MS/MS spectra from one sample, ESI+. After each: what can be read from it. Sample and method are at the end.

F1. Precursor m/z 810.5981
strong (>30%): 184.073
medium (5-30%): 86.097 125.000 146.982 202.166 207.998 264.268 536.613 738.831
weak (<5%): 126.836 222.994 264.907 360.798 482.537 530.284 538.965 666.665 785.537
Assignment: Likely formula C46H84NO8P ([M+H]+, ion C46H85NO8P+). Class: Glycerophospholipids. Estimated probability 1.00. Observed at 8.3 min.
Annotated peaks: m/z 86.097 C5H12N+ | m/z 125.000 C2H6O4P+ | m/z 184.073 C5H15NO4P+ | m/z 264.268 C18H34N+ | m/z 536.613 C37H78N+

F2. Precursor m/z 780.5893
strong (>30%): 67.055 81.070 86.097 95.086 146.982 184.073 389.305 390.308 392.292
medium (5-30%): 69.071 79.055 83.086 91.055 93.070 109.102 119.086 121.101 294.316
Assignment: Composition C45H83NO7P+; not identified further. Estimated probability 1.00. Observed at 8.3 min.
Annotated peaks: m/z 67.055 C5H7+ | m/z 69.071 C5H9+ | m/z 79.055 C6H7+ | m/z 81.070 C6H9+ | m/z 83.086 C6H11+ | m/z 86.097 C5H12N+ | m/z 91.055 C7H7+ | m/z 93.070 C7H9+ | m/z 95.086 C7H11+ | m/z 109.102 C8H13+ | m/z 119.086 C9H11+ | m/z 121.101 C9H13+ | m/z 184.073 C5H15NO4P+ | m/z 294.316 C20H40N+ | m/z 389.305 C25H41O3+ | m/z 392.292 C24H40O4+•

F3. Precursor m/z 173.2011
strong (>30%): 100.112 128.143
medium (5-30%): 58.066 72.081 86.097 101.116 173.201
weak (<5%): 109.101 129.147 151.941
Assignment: Likely formula C10H24N2 ([M+H]+, ion C10H25N2+). Class: Organonitrogen compounds. Estimated probability 0.99. Observed at 8.3 min.
Annotated peaks: m/z 58.066 C3H8N+ | m/z 72.081 C4H10N+ | m/z 86.097 C5H12N+ | m/z 100.112 C6H14N+ | m/z 128.143 C8H18N+ | m/z 173.201 C10H25N2+ (precursor)
Chance of each structure for C10H24N2 [M+H]+: 1-N,1-N,3-N-triethylbutane-1,3-diamine, CCNC(C)CCN(CC)CC, p=11% | something else, p=89%

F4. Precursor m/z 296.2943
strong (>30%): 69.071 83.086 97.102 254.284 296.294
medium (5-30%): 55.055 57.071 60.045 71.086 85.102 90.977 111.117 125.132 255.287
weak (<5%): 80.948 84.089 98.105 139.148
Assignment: Composition C19H38NO+; not identified further. Estimated probability 1.00. Observed at 8.2 min.
Annotated peaks: m/z 55.055 C4H7+ | m/z 57.071 C4H9+ | m/z 60.045 C2H6NO+ | m/z 69.071 C5H9+ | m/z 71.086 C5H11+ | m/z 83.086 C6H11+ | m/z 85.102 C6H13+ | m/z 97.102 C7H13+ | m/z 111.117 C8H15+ | m/z 125.132 C9H17+ | m/z 139.148 C10H19+ | m/z 254.284 C17H36N+ | m/z 296.294 C19H38NO+ (precursor)

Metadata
Mass spectrometer: Q Exactive
Study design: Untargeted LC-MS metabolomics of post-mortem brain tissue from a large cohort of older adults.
Run type: blank
Data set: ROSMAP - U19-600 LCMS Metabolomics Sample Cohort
